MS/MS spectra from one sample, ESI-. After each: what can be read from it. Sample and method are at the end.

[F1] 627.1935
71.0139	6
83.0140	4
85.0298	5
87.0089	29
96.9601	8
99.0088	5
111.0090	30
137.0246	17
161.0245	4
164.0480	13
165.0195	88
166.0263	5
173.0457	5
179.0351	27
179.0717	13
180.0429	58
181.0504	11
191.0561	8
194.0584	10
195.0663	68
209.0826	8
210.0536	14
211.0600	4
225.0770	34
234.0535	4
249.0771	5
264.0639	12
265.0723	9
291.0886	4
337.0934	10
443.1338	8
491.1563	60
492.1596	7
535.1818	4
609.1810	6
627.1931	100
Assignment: Ion formula C28H35O16-; adduct and structure open. CE 27.5.
Peaks:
  627.1931 C28H35O16- (precursor)
  535.1818 C26H31O12- loss of C2H4O4
  491.1563 C24H27O11-
  337.0934 C16H17O8-
  291.0886 C15H15O6-
  265.0723 C13H13O6-
  264.0639 C13H12O6-•
  249.0771 C13H13O5-
  225.0770 C11H13O5-
  210.0536 C10H10O5-•
  209.0826 C11H13O4-
  195.0663 C10H11O4-
  194.0584 C10H10O4-•
  191.0561 C7H11O6-
  181.0504 C9H9O4-
  180.0429 C9H8O4-•
  179.0717 C10H11O3-
  179.0351 C9H7O4-
  173.0457 C7H9O5-
  165.0195 C8H5O4-
  164.0480 C9H8O3-•
  161.0245 C9H5O3-
  137.0246 C7H5O3-
  111.0090 C5H3O3-
  99.0088 C4H3O3-
  87.0089 C3H3O3-
  85.0298 C4H5O2-
  83.0140 C4H3O2-
  71.0139 C3H3O2-

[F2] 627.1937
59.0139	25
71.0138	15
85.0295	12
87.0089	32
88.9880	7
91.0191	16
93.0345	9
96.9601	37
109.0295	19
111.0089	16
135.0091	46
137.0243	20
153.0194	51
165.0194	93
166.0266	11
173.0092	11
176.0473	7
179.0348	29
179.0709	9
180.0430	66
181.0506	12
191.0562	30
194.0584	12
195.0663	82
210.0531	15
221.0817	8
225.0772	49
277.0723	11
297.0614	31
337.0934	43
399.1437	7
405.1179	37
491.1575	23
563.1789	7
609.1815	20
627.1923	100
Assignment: Ion formula C28H35O16-; adduct and structure open. CE 27.5.
Peaks:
  627.1923 C28H35O16- (precursor)
  563.1789 C27H31O13- loss of CH2O2 + H2O
  491.1575 C24H27O11-
  337.0934 C16H17O8-
  297.0614 C13H13O8-
  277.0723 C14H13O6-
  225.0772 C11H13O5-
  221.0817 C12H13O4-
  210.0531 C10H10O5-•
  195.0663 C10H11O4-
  194.0584 C10H10O4-•
  191.0562 C7H11O6-
  181.0506 C9H9O4-
  180.0430 C9H8O4-•
  179.0709 C10H11O3-
  179.0348 C9H7O4-
  173.0092 C6H5O6-
  166.0266 C8H6O4-•
  165.0194 C8H5O4-
  153.0194 C7H5O4-
  137.0243 C7H5O3-
  111.0089 C5H3O3-
  109.0295 C6H5O2-
  93.0345 C6H5O-
  88.9880 C2HO4-
  87.0089 C3H3O3-
  85.0295 C4H5O2-
  71.0138 C3H3O2-
  59.0139 C2H3O2-

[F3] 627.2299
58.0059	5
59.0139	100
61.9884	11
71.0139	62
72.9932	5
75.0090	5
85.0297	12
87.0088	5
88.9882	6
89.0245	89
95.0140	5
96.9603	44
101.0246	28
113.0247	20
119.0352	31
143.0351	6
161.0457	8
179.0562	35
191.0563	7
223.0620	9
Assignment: Ion formula C29H39O15-; adduct and structure open. CE 27.5.
Peaks:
  223.0620 C11H11O5-
  191.0563 C7H11O6-
  179.0562 C6H11O6-
  161.0457 C6H9O5-
  143.0351 C6H7O4-
  119.0352 C4H7O4-
  113.0247 C5H5O3-
  101.0246 C4H5O3-
  95.0140 C5H3O2-
  89.0245 C3H5O3-
  88.9882 C2HO4-
  87.0088 C3H3O3-
  85.0297 C4H5O2-
  75.0090 C2H3O3-
  72.9932 C2HO3-
  71.0139 C3H3O2-
  59.0139 C2H3O2-

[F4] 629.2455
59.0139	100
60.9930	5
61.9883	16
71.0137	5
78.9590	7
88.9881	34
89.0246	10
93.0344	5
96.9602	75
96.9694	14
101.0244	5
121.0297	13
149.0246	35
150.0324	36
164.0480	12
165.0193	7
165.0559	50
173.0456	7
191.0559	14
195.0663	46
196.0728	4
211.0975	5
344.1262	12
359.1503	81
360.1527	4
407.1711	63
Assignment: Ion formula C29H41O15-; adduct and structure open. Likely class: Lignan glycosides. CE 27.5.
Peaks:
  407.1711 C21H27O8-
  359.1503 C20H23O6-
  211.0975 C11H15O4-
  195.0663 C10H11O4-
  191.0559 C7H11O6-
  173.0456 C7H9O5-
  165.0559 C9H9O3-
  165.0193 C8H5O4-
  164.0480 C9H8O3-•
  150.0324 C8H6O3-•
  149.0246 C8H5O3-
  121.0297 C7H5O2-
  101.0244 C4H5O3-
  93.0344 C6H5O-
  89.0246 C3H5O3-
  88.9881 C2HO4-
  71.0137 C3H3O2-
  60.9930 CHO3-
  59.0139 C2H3O2-

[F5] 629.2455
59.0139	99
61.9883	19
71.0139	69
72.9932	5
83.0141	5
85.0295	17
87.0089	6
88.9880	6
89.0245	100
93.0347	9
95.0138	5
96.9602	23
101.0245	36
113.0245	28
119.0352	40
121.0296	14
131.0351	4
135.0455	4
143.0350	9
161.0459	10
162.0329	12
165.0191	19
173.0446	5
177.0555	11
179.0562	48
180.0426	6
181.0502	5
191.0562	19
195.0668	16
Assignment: Ion formula C29H41O15-; adduct and structure open. CE 27.5.
Peaks:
  195.0668 C10H11O4-
  191.0562 C7H11O6-
  181.0502 C9H9O4-
  179.0562 C6H11O6-
  177.0555 C10H9O3-
  165.0191 C8H5O4-
  162.0329 C9H6O3-•
  161.0459 C6H9O5-
  143.0350 C6H7O4-
  135.0455 C8H7O2-
  131.0351 C5H7O4-
  121.0296 C7H5O2-
  119.0352 C4H7O4-
  113.0245 C5H5O3-
  101.0245 C4H5O3-
  95.0138 C5H3O2-
  93.0347 C6H5O-
  89.0245 C3H5O3-
  88.9880 C2HO4-
  87.0089 C3H3O3-
  85.0295 C4H5O2-
  83.0141 C4H3O2-
  72.9932 C2HO3-
  71.0139 C3H3O2-
  59.0139 C2H3O2-

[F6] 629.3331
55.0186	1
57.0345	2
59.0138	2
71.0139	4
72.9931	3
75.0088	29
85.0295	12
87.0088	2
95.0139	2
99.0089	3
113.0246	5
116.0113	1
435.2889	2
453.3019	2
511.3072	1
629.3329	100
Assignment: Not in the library, but it fragments like Monoglucuronylglycyrrhetinic acid (CC1(C(=O)O)CCC2(C)CCC3(C)C(=CC(=O)C4C5(C)CCC(OC6OC(C(=O)O)C(O)C(O)C6O)C(C)(C)C5CCC43C)C2C1) offset by -16.0313 = -CH4. Likely C35H50O10, observed as [M-H]-. CE 27.5.
Peaks:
  629.3329 C35H49O10- (precursor)
  453.3019 C29H41O4-
  113.0246 C5H5O3-
  99.0089 C4H3O3-
  95.0139 C5H3O2-
  87.0088 C3H3O3-
  85.0295 C4H5O2-
  75.0088 C2H3O3-
  72.9931 C2HO3-
  71.0139 C3H3O2-
  59.0138 C2H3O2-
  57.0345 C3H5O-
  55.0186 C3H3O-

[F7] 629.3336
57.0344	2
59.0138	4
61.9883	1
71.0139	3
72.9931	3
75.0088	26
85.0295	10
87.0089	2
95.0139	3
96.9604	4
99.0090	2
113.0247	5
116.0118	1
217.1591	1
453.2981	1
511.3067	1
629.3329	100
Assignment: Level 3: related to the [M-H]- ion of Monoglucuronylglycyrrhetinic acid, CC1(C(=O)O)CCC2(C)CCC3(C)C(=CC(=O)C4C5(C)CCC(OC6OC(C(=O)O)C(O)C(O)C6O)C(C)(C)C5CCC43C)C2C1, with -CH4 (-16.0313 Da). So [M-H]- of C35H50O10. The formula is firmer than the structure. CE 27.5.
Peaks:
  629.3329 C35H49O10- (precursor)
  113.0247 C5H5O3-
  99.0090 C4H3O3-
  95.0139 C5H3O2-
  87.0089 C3H3O3-
  85.0295 C4H5O2-
  75.0088 C2H3O3-
  72.9931 C2HO3-
  71.0139 C3H3O2-
  59.0138 C2H3O2-
  57.0344 C3H5O-

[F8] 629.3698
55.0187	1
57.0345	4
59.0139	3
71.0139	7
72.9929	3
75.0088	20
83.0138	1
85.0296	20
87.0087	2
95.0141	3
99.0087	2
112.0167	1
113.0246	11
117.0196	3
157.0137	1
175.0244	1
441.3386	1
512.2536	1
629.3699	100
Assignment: Ion formula C36H53O9-; adduct and structure open. CE 27.5.
Peaks:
  629.3699 C36H53O9- (precursor)
  441.3386 C29H45O3-
  175.0244 C6H7O6-
  157.0137 C6H5O5-
  117.0196 C4H5O4-
  113.0246 C5H5O3-
  99.0087 C4H3O3-
  95.0141 C5H3O2-
  87.0087 C3H3O3-
  85.0296 C4H5O2-
  83.0138 C4H3O2-
  75.0088 C2H3O3-
  72.9929 C2HO3-
  71.0139 C3H3O2-
  59.0139 C2H3O2-
  57.0345 C3H5O-
  55.0187 C3H3O-

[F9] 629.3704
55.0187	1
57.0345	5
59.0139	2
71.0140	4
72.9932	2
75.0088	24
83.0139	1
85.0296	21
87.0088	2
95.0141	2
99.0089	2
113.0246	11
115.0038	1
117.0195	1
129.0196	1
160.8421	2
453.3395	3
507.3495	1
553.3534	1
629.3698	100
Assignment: Ion formula C36H53O9-; adduct and structure open. CE 27.5.
Peaks:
  629.3698 C36H53O9- (precursor)
  553.3534 C34H49O6- loss of C2H4O3
  507.3495 C33H47O4-
  453.3395 C30H45O3-
  129.0196 C5H5O4-
  117.0195 C4H5O4-
  115.0038 C4H3O4-
  113.0246 C5H5O3-
  99.0089 C4H3O3-
  95.0141 C5H3O2-
  87.0088 C3H3O3-
  85.0296 C4H5O2-
  83.0139 C4H3O2-
  75.0088 C2H3O3-
  72.9932 C2HO3-
  71.0140 C3H3O2-
  59.0139 C2H3O2-
  57.0345 C3H5O-
  55.0187 C3H3O-

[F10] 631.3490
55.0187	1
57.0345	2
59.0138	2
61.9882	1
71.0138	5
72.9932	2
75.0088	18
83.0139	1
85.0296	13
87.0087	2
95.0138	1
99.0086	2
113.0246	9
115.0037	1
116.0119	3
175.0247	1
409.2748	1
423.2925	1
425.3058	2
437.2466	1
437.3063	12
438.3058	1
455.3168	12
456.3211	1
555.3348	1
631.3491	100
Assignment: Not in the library, but it fragments like Olean-12-en-28-oic acid, 3-(beta-D-glucopyranuronosyloxy)-23-hydroxy-, (3beta,5xi,9xi,18xi)- (CC1(C)CCC2(C(=O)O)CCC3(C)C(=CCC4C5(C)CCC(OC6OC(C(=O)O)C(O)C(O)C6O)C(C)(CO)C5CCC43C)C2C1) offset by -16.0313 = -CH4. That gives C35H52O10 ([M-H]-). Treat the relationship as a lead only. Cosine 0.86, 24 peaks. CE 27.5.
Peaks:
  631.3491 C35H51O10- (precursor)
  555.3348 C33H47O7- loss of C2H4O3
  455.3168 C29H43O4-
  437.3063 C29H41O3-
  423.2925 C28H39O3-
  175.0247 C6H7O6-
  115.0037 C4H3O4-
  113.0246 C5H5O3-
  99.0086 C4H3O3-
  95.0138 C5H3O2-
  87.0087 C3H3O3-
  85.0296 C4H5O2-
  83.0139 C4H3O2-
  75.0088 C2H3O3-
  72.9932 C2HO3-
  71.0138 C3H3O2-
  59.0138 C2H3O2-
  57.0345 C3H5O-
  55.0187 C3H3O-

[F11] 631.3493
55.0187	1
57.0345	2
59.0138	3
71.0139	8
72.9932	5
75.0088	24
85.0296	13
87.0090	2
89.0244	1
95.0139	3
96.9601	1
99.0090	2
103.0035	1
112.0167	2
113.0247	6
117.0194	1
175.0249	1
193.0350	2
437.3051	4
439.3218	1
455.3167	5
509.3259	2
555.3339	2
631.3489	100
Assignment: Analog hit: Olean-12-en-28-oic acid, 3-(beta-D-glucopyranuronosyloxy)-23-hydroxy-, (3beta,5xi,9xi,18xi)- | CC1(C)CCC2(C(=O)O)CCC3(C)C(=CCC4C5(C)CCC(OC6OC(C(=O)O)C(O)C(O)C6O)C(C)(CO)C5CCC43C)C2C1 | [M-H]- | delta -16.0313 | -CH4. Ion C35H51O10-, neutral C35H52O10. Treat the relationship as a lead only. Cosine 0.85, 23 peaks. CE 27.5.
Peaks:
  631.3489 C35H51O10- (precursor)
  555.3339 C33H47O7- loss of C2H4O3
  455.3167 C29H43O4-
  439.3218 C29H43O3-
  175.0249 C6H7O6-
  117.0194 C4H5O4-
  113.0247 C5H5O3-
  99.0090 C4H3O3-
  95.0139 C5H3O2-
  89.0244 C3H5O3-
  87.0090 C3H3O3-
  85.0296 C4H5O2-
  75.0088 C2H3O3-
  72.9932 C2HO3-
  71.0139 C3H3O2-
  59.0138 C2H3O2-
  57.0345 C3H5O-
  55.0187 C3H3O-

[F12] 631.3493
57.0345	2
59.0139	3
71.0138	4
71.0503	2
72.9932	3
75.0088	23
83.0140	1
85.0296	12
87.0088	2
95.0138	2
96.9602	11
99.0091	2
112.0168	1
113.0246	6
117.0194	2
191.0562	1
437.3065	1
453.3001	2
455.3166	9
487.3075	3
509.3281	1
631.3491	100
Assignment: C35H51O10-; most likely C35H52O10 as [M-H]-. No structure assigned. CE 27.5.
Peaks:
  631.3491 C35H51O10- (precursor)
  509.3281 C32H45O5-
  487.3075 C29H43O6-
  455.3166 C29H43O4-
  437.3065 C29H41O3-
  191.0562 C7H11O6-
  117.0194 C4H5O4-
  113.0246 C5H5O3-
  99.0091 C4H3O3-
  95.0138 C5H3O2-
  87.0088 C3H3O3-
  85.0296 C4H5O2-
  83.0140 C4H3O2-
  75.0088 C2H3O3-
  72.9932 C2HO3-
  71.0503 C4H7O-
  71.0138 C3H3O2-
  59.0139 C2H3O2-
  57.0345 C3H5O-

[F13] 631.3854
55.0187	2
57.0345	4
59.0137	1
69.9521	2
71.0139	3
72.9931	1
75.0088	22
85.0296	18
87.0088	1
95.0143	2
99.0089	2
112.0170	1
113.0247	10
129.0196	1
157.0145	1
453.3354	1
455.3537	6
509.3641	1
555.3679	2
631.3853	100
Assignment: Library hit: Calenduloside E; C36H56O9; [M-H]-; CC1(C)CCC2(C(=O)O)CCC3(C)C(=CCC4C5(C)CCC(OC6OC(C(=O)O)C(O)C(O)C6O)C(C)(C)C5CCC43C)C2C1. Stereochemistry is not determined. (Lipids and lipid-like molecules > Prenol lipids). CE 27.5.
Peaks:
  631.3853 C36H55O9- (precursor)
  509.3641 C33H49O4-
  455.3537 C30H47O3-
  157.0145 C6H5O5-
  129.0196 C5H5O4-
  113.0247 C5H5O3-
  99.0089 C4H3O3-
  95.0143 C5H3O2-
  87.0088 C3H3O3-
  85.0296 C4H5O2-
  75.0088 C2H3O3-
  72.9931 C2HO3-
  71.0139 C3H3O2-
  59.0137 C2H3O2-
  57.0345 C3H5O-
  55.0187 C3H3O-

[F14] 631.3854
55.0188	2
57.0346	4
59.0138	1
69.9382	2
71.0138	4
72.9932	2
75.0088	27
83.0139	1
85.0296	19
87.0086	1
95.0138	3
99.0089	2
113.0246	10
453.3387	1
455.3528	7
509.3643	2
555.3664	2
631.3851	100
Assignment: [M-H]- of Calenduloside E (C36H56O9); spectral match. CC1(C)CCC2(C(=O)O)CCC3(C)C(=CCC4C5(C)CCC(OC6OC(C(=O)O)C(O)C(O)C6O)C(C)(C)C5CCC43C)C2C1 No standard was run, so an isomer is possible. (Prenol lipids). CE 27.5.
Peaks:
  631.3851 C36H55O9- (precursor)
  509.3643 C33H49O4-
  455.3528 C30H47O3-
  453.3387 C30H45O3-
  113.0246 C5H5O3-
  99.0089 C4H3O3-
  95.0138 C5H3O2-
  87.0086 C3H3O3-
  85.0296 C4H5O2-
  83.0139 C4H3O2-
  75.0088 C2H3O3-
  72.9932 C2HO3-
  71.0138 C3H3O2-
  59.0138 C2H3O2-
  57.0346 C3H5O-
  55.0188 C3H3O-

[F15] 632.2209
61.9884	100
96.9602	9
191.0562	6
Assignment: Unknown. CE 27.5.

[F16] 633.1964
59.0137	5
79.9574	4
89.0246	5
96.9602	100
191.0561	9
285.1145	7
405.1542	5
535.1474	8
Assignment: Unassigned. CE 27.5.

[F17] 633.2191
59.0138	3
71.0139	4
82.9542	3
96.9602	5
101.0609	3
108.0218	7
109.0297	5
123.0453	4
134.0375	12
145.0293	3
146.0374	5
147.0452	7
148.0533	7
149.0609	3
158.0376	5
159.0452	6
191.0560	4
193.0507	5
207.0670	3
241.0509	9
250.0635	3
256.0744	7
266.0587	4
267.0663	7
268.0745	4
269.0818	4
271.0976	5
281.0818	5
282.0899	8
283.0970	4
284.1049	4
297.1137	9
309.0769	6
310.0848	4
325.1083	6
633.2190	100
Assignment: Best ion formula, uncertain: C31H37O14-. CE 27.5.
Peaks:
  633.2190 C31H37O14- (precursor)
  325.1083 C19H17O5-
  310.0848 C18H14O5-•
  309.0769 C18H13O5-
  297.1137 C18H17O4-
  282.0899 C17H14O4-•
  281.0818 C17H13O4-
  271.0976 C16H15O4-
  269.0818 C16H13O4-
  268.0745 C16H12O4-•
  267.0663 C16H11O4-
  266.0587 C16H10O4-•
  256.0744 C15H12O4-•
  250.0635 C16H10O3-•
  241.0509 C14H9O4-
  207.0670 C11H11O4-
  193.0507 C10H9O4-
  191.0560 C7H11O6-
  159.0452 C10H7O2-
  158.0376 C10H6O2-•
  149.0609 C9H9O2-
  148.0533 C9H8O2-•
  147.0452 C9H7O2-
  146.0374 C9H6O2-•
  145.0293 C9H5O2-
  134.0375 C8H6O2-•
  123.0453 C7H7O2-
  109.0297 C6H5O2-
  108.0218 C6H4O2-•
  101.0609 C5H9O2-
  71.0139 C3H3O2-
  59.0138 C2H3O2-

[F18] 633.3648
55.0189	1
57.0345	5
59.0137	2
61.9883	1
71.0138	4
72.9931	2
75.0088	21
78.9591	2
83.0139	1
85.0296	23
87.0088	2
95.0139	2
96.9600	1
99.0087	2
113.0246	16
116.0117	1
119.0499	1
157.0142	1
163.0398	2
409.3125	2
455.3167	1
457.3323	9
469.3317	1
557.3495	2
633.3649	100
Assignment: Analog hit: Olean-12-en-28-oic acid, 3-(beta-D-glucopyranuronosyloxy)-23-hydroxy-, (3beta,5xi,9xi,18xi)- | CC1(C)CCC2(C(=O)O)CCC3(C)C(=CCC4C5(C)CCC(OC6OC(C(=O)O)C(O)C(O)C6O)C(C)(CO)C5CCC43C)C2C1 | [M-H]- | delta -14.0157 | -CH2. That gives C35H54O10 ([M-H]-). Probably one CH2 fewer (demethylated form or lower homolog); the site is not known. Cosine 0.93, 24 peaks. CE 27.5.
Peaks:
  633.3649 C35H53O10- (precursor)
  557.3495 C33H49O7- loss of C2H4O3
  457.3323 C29H45O4-
  455.3167 C29H43O4-
  409.3125 C28H41O2-
  157.0142 C6H5O5-
  113.0246 C5H5O3-
  99.0087 C4H3O3-
  95.0139 C5H3O2-
  87.0088 C3H3O3-
  85.0296 C4H5O2-
  83.0139 C4H3O2-
  75.0088 C2H3O3-
  72.9931 C2HO3-
  71.0138 C3H3O2-
  59.0137 C2H3O2-
  57.0345 C3H5O-
  55.0189 C3H3O-

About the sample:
Source given for the study: Ilex latifolia
Instrument: Q Exactive
Data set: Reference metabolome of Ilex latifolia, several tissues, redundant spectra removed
